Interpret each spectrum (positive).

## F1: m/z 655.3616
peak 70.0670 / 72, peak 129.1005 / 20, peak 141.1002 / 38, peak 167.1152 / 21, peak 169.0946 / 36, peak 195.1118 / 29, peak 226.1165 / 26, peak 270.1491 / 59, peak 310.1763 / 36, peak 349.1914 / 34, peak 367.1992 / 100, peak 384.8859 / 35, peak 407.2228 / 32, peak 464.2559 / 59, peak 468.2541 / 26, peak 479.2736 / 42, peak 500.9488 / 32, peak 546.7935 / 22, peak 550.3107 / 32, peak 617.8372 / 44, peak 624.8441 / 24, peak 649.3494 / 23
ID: No annotation. Observed at 203 s.

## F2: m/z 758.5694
peak 124.9998 / 1, peak 184.0732 / 100 [C5H15NO4P+], peak 185.0778 / 6, peak 457.2336 / 4, peak 575.5038 / 1, peak 733.4885 / 2, peak 755.4557 / 3, peak 756.4917 / 36, peak 756.9920 / 25, peak 758.5652 / 9 [precursor]
ID: Level 3: PC 34:2 | C42H80NO8P | [M+H]+. Observed at 622 s.

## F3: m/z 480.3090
peak 97.1034 / 1, peak 98.9864 / 3, peak 107.0879 / 2, peak 109.1021 / 3, peak 135.1140 / 2, peak 137.1282 / 1, peak 142.0285 / 1, peak 149.1306 / 2, peak 155.0114 / 2, peak 165.1637 / 1, peak 173.0191 / 2, peak 198.0552 / 1, peak 216.0623 / 3, peak 247.2404 / 2, peak 265.2508 / 3, peak 308.2934 / 15, peak 309.2992 / 5, peak 321.2825 / 1, peak 337.2736 / 2, peak 339.2906 / 100 [C21H39O3+], peak 340.2926 / 31, peak 341.2977 / 4
ID: Fragments are those of a lysophosphatidylethanolamine. Mass fits LPE 18:1, C23H46NO7P, as [M+H]+. Observed at 433 s.

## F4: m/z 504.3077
peak 81.0721 / 9, peak 95.0844 / 6, peak 104.1082 / 35 [C5H14NO+], peak 107.0896 / 9, peak 109.1022 / 10 [C8H13+], peak 119.0848 / 7, peak 121.1023 / 13 [C9H13+], peak 124.9998 / 16 [C2H6O4P+], peak 129.0556 / 13 [C6H9O3+], peak 131.0836 / 5, peak 133.1016 / 8 [C10H13+], peak 135.1165 / 8 [C10H15+], peak 145.0968 / 7, peak 161.1339 / 5 [C12H17+], peak 173.1325 / 7 [C13H17+], peak 184.0730 / 48 [C9H12O4+•], peak 203.1781 / 6, peak 205.1968 / 9 [C15H25+], peak 332.2962 / 11 [C22H38NO+], peak 361.2724 / 7, peak 363.2903 / 100 [C23H39O3+], peak 364.2960 / 29
ID: Composition C25H47NO7P+; not identified further. Class: Glycerophospholipids. (p = 0.99). Observed at 423 s.

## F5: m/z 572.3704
peak 104.1065 / 6 [C5H14NO+], peak 125.0020 / 8, peak 184.0738 / 100 [C5H15NO4P+], peak 185.0758 / 7, peak 389.3024 / 6, peak 513.2367 / 23
ID: LPC 22:4, C30H54NO7P, [M+H]+; lysophosphatidylcholine by its class-specific fragments. Observed at 440 s.

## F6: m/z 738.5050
peak 306.2795 / 100 [C20H36NO+], peak 307.2832 / 14, peak 308.2957 / 73 [C20H38NO+], peak 309.2978 / 11, peak 313.2735 / 3, peak 337.2715 / 4, peak 339.2862 / 4, peak 415.2407 / 3, peak 426.2450 / 3, peak 433.2338 / 40 [C19H39NaO7P+], peak 434.2383 / 12, peak 599.5051 / 3, peak 600.5084 / 2, peak 601.5173 / 3, peak 603.5382 / 3, peak 735.4931 / 3, peak 736.5109 / 2, peak 738.5137 / 5
ID: [M+Na]+ of C39H74NO8P: LNAPE 16:0/N-18:2, CCCCCC=CCC=CCCCCCCCC(=O)NCCOP(=O)(O)OCC(O)COC(=O)CCCCCCCCCCCCCCC, or an isomer much like it. Class: Glycerophospholipids. (p = 0.92). Observed at 524 s.
Possible structures for C39H74NO8P [M+Na]+ (probability): LNAPE 16:0/N-18:2, CCCCCC=CCC=CCCCCCCCC(=O)NCCOP(=O)(O)OCC(O)COC(=O)CCCCCCCCCCCCCCC, p=39% | other, p=61%

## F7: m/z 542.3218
peak 86.0975 / 4 [C5H12N+], peak 104.1076 / 27 [C5H14NO+], peak 105.1102 / 2, peak 125.0001 / 6, peak 146.9818 / 4, peak 184.0733 / 100, peak 185.0767 / 5, peak 258.1099 / 3, peak 337.2734 / 3, peak 361.2718 / 1, peak 473.1967 / 1, peak 483.2478 / 24, peak 484.2519 / 6, peak 485.2534 / 1, peak 502.3286 / 1, peak 526.3284 / 6, peak 527.3314 / 1, peak 542.3210 / 4 [precursor]
ID: Composition C26H50NNaO7P+; not identified further. Class: Glycerophospholipids. (p = 0.97). Observed at 415 s.

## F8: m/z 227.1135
peak 83.0605 / 3 [C4H7N2+ (piece *Cc1cnc[nH]1)], peak 93.0458 / 4 [C5H5N2+], peak 95.0616 / 6 [C5H7N2+], peak 110.0717 / 100 [C5H8N3+ histidine immonium], peak 111.0752 / 7, peak 122.0719 / 13 [C6H8N3+], peak 146.0711 / 1 [C8H8N3+], peak 152.0828 / 3 [C7H10N3O+], peak 156.0768 / 31 [C6H10N3O2+], peak 157.0783 / 1, peak 164.0820 / 6 [C8H10N3O+], peak 181.1078 / 3, peak 192.0775 / 1, peak 210.0873 / 2 [C9H12N3O3+]
ID: C9H14N4O3, seen as [M+H]+. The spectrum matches Carnosine, NCCC(O)=NC(Cc1cnc[nH]1)C(=O)O (MSI level 2). Compound class: Organic acids and derivatives > Peptidomimetics. Observed at 13 s.

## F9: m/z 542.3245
peak 86.0980 / 4, peak 93.0715 / 1, peak 104.0875 / 2, peak 104.1078 / 21 [C5H14NO+], peak 124.9999 / 8 [C2H6O4P+], peak 146.9822 / 2, peak 184.0735 / 100 [C5H15NO4P+], peak 185.0760 / 5, peak 258.1082 / 3, peak 481.2310 / 10, peak 482.2369 / 2, peak 524.3132 / 5, peak 525.3240 / 2, peak 542.3265 / 20 [precursor]
ID: Lipid: LPC 20:5 (C28H48NO7P, [M+H]+). Double-bond position and branching are not determined. Observed at 399 s.

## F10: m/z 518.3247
peak 86.0978 / 3, peak 104.0851 / 2, peak 104.1075 / 16 [C5H14NO+], peak 105.1102 / 3, peak 125.0005 / 6 [C2H6O4P+], peak 166.0650 / 1, peak 184.0735 / 100 [C5H15NO4P+], peak 185.0777 / 5, peak 186.0786 / 2, peak 258.1098 / 3, peak 335.2585 / 3, peak 336.2608 / 1, peak 479.2248 / 2, peak 500.3150 / 4 [C26H47NO6P+], peak 501.3222 / 2, peak 518.3241 / 19 [precursor]
ID: [M+H]+ of LPC 18:3, C26H48NO7P (rule-based lipid annotation). Observed at 397 s.

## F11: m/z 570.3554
peak 86.0992 / 2, peak 104.1072 / 24 [C5H14NO+], peak 105.1100 / 1, peak 111.0552 / 1, peak 114.0898 / 2, peak 124.9996 / 5 [C2H6O4P+], peak 153.1050 / 1, peak 184.0735 / 100 [C5H15NO4P+], peak 185.0770 / 4, peak 199.0368 / 1, peak 240.1023 / 1, peak 258.1094 / 2, peak 361.2686 / 1, peak 387.2867 / 3, peak 388.2943 / 1, peak 475.2217 / 1, peak 493.2732 / 1, peak 552.3446 / 3, peak 553.3453 / 1, peak 554.3657 / 1, peak 570.3550 / 22 [precursor]
ID: [M+H]+ of LPC 22:5, C30H52NO7P (rule-based lipid annotation). Observed at 426 s.

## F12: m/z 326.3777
peak 184.2090 / 3, peak 186.2221 / 18 [C12H28N+], peak 187.2277 / 4, peak 326.3781 / 100 [precursor]
ID: [M]+ of C22H48N: Didecyl-dimethylammonium, CCCCCCCCCC[N+](C)(C)CCCCCCCCCC, or an isomer much like it. Class: Organonitrogen compounds. (p = 0.96). Observed at 481 s.
Possible structures for C22H48N [M]+ (probability): Didecyl-dimethylammonium, CCCCCCCCCC[N+](C)(C)CCCCCCCCCC, p=96% | other, p=4%

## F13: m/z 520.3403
peak 86.0975 / 4 [C5H12N+], peak 104.1076 / 22 [C5H14NO+], peak 105.1109 / 1, peak 125.0001 / 7 [C2H6O4P+], peak 184.0734 / 100 [C5H15NO4P+], peak 185.0765 / 7, peak 258.1102 / 3, peak 337.2730 / 3, peak 502.3296 / 4, peak 503.3336 / 1, peak 520.3400 / 19 [precursor]
ID: Lipid: LPC 18:2 (C26H50NO7P, [M+H]+). Observed at 416 s.

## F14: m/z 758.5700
peak 124.9993 / 1, peak 184.0730 / 100 [C9H12O4+•], peak 185.0767 / 6, peak 306.2819 / 1, peak 337.2730 / 1, peak 457.2313 / 4, peak 459.2513 / 1, peak 575.4979 / 1, peak 733.4829 / 1, peak 733.9866 / 1, peak 755.4551 / 2, peak 756.4921 / 19, peak 756.9944 / 17, peak 758.5667 / 9 [precursor]
ID: [M+H]+ of PC 34:2, C42H80NO8P (rule-based lipid annotation). Sum composition; the individual chains are not resolved. Observed at 617 s.

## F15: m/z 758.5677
peak 124.9988 / 2, peak 184.0732 / 100 [C5H15NO4P+], peak 185.0758 / 2, peak 306.2763 / 1, peak 337.2714 / 2, peak 457.2336 / 4, peak 459.2513 / 1, peak 575.5196 / 1, peak 755.4470 / 4, peak 756.4919 / 14, peak 756.9940 / 18, peak 758.5715 / 12 [precursor]
ID: Level 3: PC 34:2 | C42H80NO8P | [M+H]+. Observed at 623 s.

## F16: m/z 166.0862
peak 77.0394 / 2, peak 79.0555 / 3 [C6H7+ (piece *c1ccccc1)], peak 91.0548 / 6 [C7H7+ benzyl/tropylium], peak 93.0703 / 4 [C7H9+ (piece *Cc1ccccc1)], peak 95.0498 / 6 [C6H7O+], peak 102.0476 / 1, peak 103.0548 / 68 [C8H7+], peak 104.0584 / 5, peak 105.0453 / 11, peak 107.0499 / 2, peak 118.0645 / 2, peak 119.0730 / 2, peak 120.0808 / 100 [C8H10N+ phenylalanine immonium], peak 121.0842 / 8
ID: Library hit: Phenylalanine; C9H11NO2; [M+H]+; NC(Cc1ccccc1)C(=O)O. Class: Organic acids and derivatives / Carboxylic acids and derivatives. Observed at 34 s.

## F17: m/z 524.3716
peak 86.0973 / 3, peak 104.1076 / 21 [C5H14NO+], peak 105.1113 / 1, peak 125.0001 / 5 [C2H6O4P+], peak 184.0735 / 100 [C5H15NO4P+], peak 185.0771 / 6, peak 258.1101 / 3, peak 341.3056 / 6 [C21H41O3+], peak 342.3112 / 1, peak 506.3615 / 5 [C26H53NO6P+], peak 507.3676 / 2, peak 524.3720 / 30 [precursor]
ID: lysophosphatidylcholine; LPC 18:0; C26H54NO7P; [M+H]+. Branching and the place of the chain on the backbone are not determined. Observed at 465 s.

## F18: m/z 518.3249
peak 86.0974 / 4 [C5H12N+], peak 104.1077 / 19 [C5H14NO+], peak 105.1125 / 2, peak 125.0001 / 7 [C2H6O4P+], peak 184.0730 / 100 [C9H12O4+•], peak 185.0775 / 7, peak 186.0768 / 1, peak 258.1087 / 3, peak 335.2566 / 2, peak 500.3137 / 6, peak 501.3177 / 1, peak 518.3232 / 26 [precursor]
ID: Lipid: LPC 18:3 (C26H48NO7P, [M+H]+). The chain is known only by its carbons and double bonds. Observed at 399 s.

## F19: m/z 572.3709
peak 86.0963 / 4, peak 104.1081 / 19 [C5H14NO+], peak 184.0729 / 100 [C9H12O4+•], peak 185.0785 / 6, peak 258.1117 / 3, peak 389.3006 / 8, peak 554.3627 / 8 [C30H53NO6P+], peak 572.3693 / 30 [precursor]
ID: Fragments are those of a lysophosphatidylcholine. Mass fits LPC 22:4, C30H54NO7P, as [M+H]+. Observed at 446 s.

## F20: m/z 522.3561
peak 86.0977 / 3, peak 104.1077 / 21 [C5H14NO+], peak 105.1107 / 1, peak 125.0001 / 6 [C2H6O4P+], peak 184.0735 / 100 [C5H15NO4P+], peak 185.0768 / 6, peak 258.1101 / 3, peak 339.2892 / 5, peak 340.2932 / 1, peak 504.3447 / 5, peak 505.3481 / 2, peak 522.3555 / 25 [precursor]
ID: [M+H]+ of LPC 18:1, C26H52NO7P (rule-based lipid annotation). Observed at 437 s.

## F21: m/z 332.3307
peak 91.0539 / 59 [C7H7+], peak 92.0582 / 6, peak 137.1077 / 5, peak 240.2703 / 95 [C16H34N+], peak 241.2753 / 8, peak 332.3315 / 100 [precursor]
ID: [M]+ of C23H42N: Benzyl-dimethyl-tetradecylammonium, CCCCCCCCCCCCCC[N+](C)(C)Cc1ccccc1, or an isomer much like it. Class: Benzene and substituted derivatives. (p = 0.97). Observed at 459 s.
Possible structures for C23H42N [M]+ (probability): Benzyl-dimethyl-tetradecylammonium, CCCCCCCCCCCCCC[N+](C)(C)Cc1ccccc1, p=97% | other, p=3%

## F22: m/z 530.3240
peak 91.0547 / 5 [C7H7+], peak 93.0716 / 6, peak 95.0863 / 5 [C7H11+], peak 98.9846 / 6 [H4O4P+], peak 105.0691 / 4, peak 107.0863 / 5 [C8H11+], peak 119.0851 / 5 [C9H11+], peak 121.1016 / 8 [C9H13+], peak 131.0856 / 4, peak 133.1001 / 8, peak 145.1011 / 4 [C11H13+], peak 147.1172 / 3, peak 149.1310 / 4, peak 155.0108 / 3, peak 173.0208 / 7 [C3H10O6P+], peak 203.1787 / 3, peak 216.0644 / 8 [C5H15NO6P+], peak 315.2699 / 5 [C22H35O+], peak 358.3109 / 25 [C24H40NO+], peak 359.3120 / 8, peak 389.3052 / 100, peak 390.3078 / 34
ID: LPE 22:4, C27H48NO7P, [M+H]+; lysophosphatidylethanolamine by its class-specific fragments. Observed at 442 s.

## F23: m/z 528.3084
peak 91.0550 / 4 [C7H7+], peak 93.0706 / 5 [C7H9+], peak 95.0861 / 5 [C7H11+], peak 98.9847 / 6 [H4O4P+], peak 105.0712 / 5 [C8H9+], peak 107.0857 / 5 [C8H11+], peak 117.0711 / 5 [C9H9+], peak 119.0861 / 8 [C9H11+], peak 131.0857 / 7 [C10H11+], peak 133.1016 / 8 [C10H13+], peak 145.1009 / 7 [C11H13+], peak 147.1174 / 5 [C11H15+], peak 159.1156 / 4, peak 173.0213 / 7 [C3H10O6P+], peak 173.1307 / 5, peak 216.0630 / 6, peak 313.2528 / 4, peak 356.2949 / 24, peak 357.2979 / 7, peak 387.2891 / 100, peak 388.2923 / 31, peak 389.2944 / 4
ID: Level 3: LPE 22:5 | C27H46NO7P | [M+H]+. Observed at 423 s.

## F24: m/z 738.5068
peak 120.9669 / 2, peak 306.2797 / 100 [C20H36NO+], peak 307.2361 / 2, peak 307.2847 / 17, peak 308.2947 / 67 [C18H39NNaO+], peak 309.2987 / 7, peak 313.2758 / 4, peak 337.2749 / 3, peak 339.2886 / 7 [C19H40NaO3+], peak 426.2402 / 2, peak 433.2333 / 38 [C19H39NaO7P+], peak 434.2376 / 11, peak 599.4907 / 4, peak 601.5195 / 10 [C37H70NaO4+], peak 602.5182 / 2, peak 603.5347 / 10 [C37H72NaO4+], peak 735.4540 / 2, peak 736.6036 / 2, peak 738.5038 / 6 [precursor]
ID: [M+Na]+ of C39H74NO8P: LNAPE 16:0/N-18:2, CCCCCC=CCC=CCCCCCCCC(=O)NCCOP(=O)(O)OCC(O)COC(=O)CCCCCCCCCCCCCCC, or an isomer much like it. Class: Glycerophospholipids. (p = 0.92). Observed at 578 s.
Possible structures for C39H74NO8P [M+Na]+ (probability): LNAPE 16:0/N-18:2, CCCCCC=CCC=CCCCCCCCC(=O)NCCOP(=O)(O)OCC(O)COC(=O)CCCCCCCCCCCCCCC, p=38% | other, p=62%

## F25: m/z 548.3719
peak 86.1001 / 5, peak 104.1084 / 14 [C5H14NO+], peak 184.0394 / 5 [C11H6NO2+], peak 184.0731 / 100 [C9H12O4+•], peak 530.3505 / 6, peak 548.3723 / 22 [precursor]
ID: LPC 20:2, C28H54NO7P, [M+H]+; lysophosphatidylcholine by its class-specific fragments. Observed at 451 s.

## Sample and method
Source given for the study: food metagenome
Acquired on: maXis
Extract: ethanol-water (19:1)
Method: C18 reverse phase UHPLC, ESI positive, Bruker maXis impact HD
Material: Ham_smoked_or_cured_canned_NS_as_to_fat_eaten
Setting: solid material, frozen
Dataset: GFOP - Food - Beverage - Data set 1
MassIVE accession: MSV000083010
